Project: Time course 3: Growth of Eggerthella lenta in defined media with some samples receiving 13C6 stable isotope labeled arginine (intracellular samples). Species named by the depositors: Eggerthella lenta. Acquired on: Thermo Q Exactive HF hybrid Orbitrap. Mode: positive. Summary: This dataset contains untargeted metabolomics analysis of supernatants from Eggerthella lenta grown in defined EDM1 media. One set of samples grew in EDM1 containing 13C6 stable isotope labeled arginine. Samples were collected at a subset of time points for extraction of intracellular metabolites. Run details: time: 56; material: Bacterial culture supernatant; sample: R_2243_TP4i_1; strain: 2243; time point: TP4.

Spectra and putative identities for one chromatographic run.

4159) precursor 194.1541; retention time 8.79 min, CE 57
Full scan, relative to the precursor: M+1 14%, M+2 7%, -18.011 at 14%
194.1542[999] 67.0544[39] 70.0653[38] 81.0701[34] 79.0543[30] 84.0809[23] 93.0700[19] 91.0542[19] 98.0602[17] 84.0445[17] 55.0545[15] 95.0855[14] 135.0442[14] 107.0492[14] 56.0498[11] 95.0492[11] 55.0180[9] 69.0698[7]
C12H20NO+; most likely C12H19NO as [M+H]+. No structure assigned. Confidence 0.86.
Peak assignments: 55.0180 = C3H3O+ | 55.0545 = C4H7+ | 56.0498 = C3H6N+ | 67.0544 = C5H7+ | 69.0698 = C5H9+ | 70.0653 = C4H8N+ | 79.0543 = C6H7+ | 81.0701 = C6H9+ | 84.0445 = C4H6NO+ | 84.0809 = C5H10N+ | 91.0542 = C7H7+ | 93.0700 = C7H9+ | 95.0492 = C6H7O+ (loss of C6H13N) | 95.0855 = C7H11+ (loss of C5H9NO) | 98.0602 = C5H8NO+ (loss of C7H12) | 107.0492 = C7H7O+ (loss of C5H13N) | 194.1542 = C12H20NO+ precursor
Possible structures for C12H19NO [M+H]+ (probability): 1-azatricyclo[7.3.1.05,13]tridecan-2-one, O=C1CCC2CCCC3CCCN1C32 (0.15) | 4-methyl-9-azatricyclo[7.3.0.03,5]dodecan-8-one, CC1C2CCC(=O)N3CCCC3CC12 (0.06) | C=CCC1CCCC(=O)N2CCCC12 (0.05) | other (0.74)

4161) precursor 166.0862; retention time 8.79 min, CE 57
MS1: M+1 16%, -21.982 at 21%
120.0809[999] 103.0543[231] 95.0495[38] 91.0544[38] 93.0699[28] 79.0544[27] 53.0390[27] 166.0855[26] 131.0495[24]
Neutral formula C9H11NO2 ([M+H]+); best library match Phenylalanine, SMILES NC(Cc1ccccc1)C(=O)O.
Peak assignments: 79.0544 = C6H7+ (loss of C3H5NO2) | 91.0544 = C7H7+ (loss of C2H5NO2) | 93.0699 = C7H9+ (loss of C2H3NO2) | 103.0543 = C8H7+ (loss of CH5NO2) | 120.0809 = C8H10N+ (loss of CH2O2) | 131.0495 = C9H7O+ (loss of H2O + NH3) | 166.0855 = C9H12NO2+ precursor

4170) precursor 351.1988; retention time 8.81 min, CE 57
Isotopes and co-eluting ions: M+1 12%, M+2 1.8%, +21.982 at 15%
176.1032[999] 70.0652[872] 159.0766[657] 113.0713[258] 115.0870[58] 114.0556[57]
The ion is C12H27N6O6+. Likely class: Carboxylic acids and derivatives. Confidence 1.00.
Peak assignments: 70.0652 = C4H8N+ | 113.0713 = C5H9N2O+ | 114.0556 = C5H8NO2+ | 115.0870 = C5H11N2O+ | 159.0766 = C6H11N2O3+ | 176.1032 = C6H14N3O3+

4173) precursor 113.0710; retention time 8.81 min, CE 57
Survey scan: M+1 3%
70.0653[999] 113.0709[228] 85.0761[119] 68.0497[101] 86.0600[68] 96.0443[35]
The ion is C5H9N2O+. May be an in-source fragment. Confidence 1.00.
Peak assignments: 68.0497 = C4H6N+ (loss of CH3NO) | 70.0653 = C4H8N+ (loss of HNCO) | 85.0761 = C4H9N2+ (loss of CO) | 86.0600 = C4H8NO+ (loss of HCN) | 113.0709 = C5H9N2O+ precursor

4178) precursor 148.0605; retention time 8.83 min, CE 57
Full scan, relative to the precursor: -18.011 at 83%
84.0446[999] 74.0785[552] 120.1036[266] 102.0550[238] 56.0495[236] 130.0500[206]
glutamic acid, NC(CCC(=O)O)C(=O)O; C5H9NO4, [M+H]+. No standard was run. Confidence 0.90.
Peak assignments: 56.0495 = C3H6N+ (loss of C2H4O4) | 84.0446 = C4H6NO+ (loss of CH2O2 + H2O) | 102.0550 = C4H8NO2+ (loss of CH2O2) | 130.0500 = C5H8NO3+ (loss of H2O)
Possible structures for C5H9NO4 [M+H]+ (probability): glutamic acid, NC(CCC(=O)O)C(=O)O (0.90) | other (0.10)
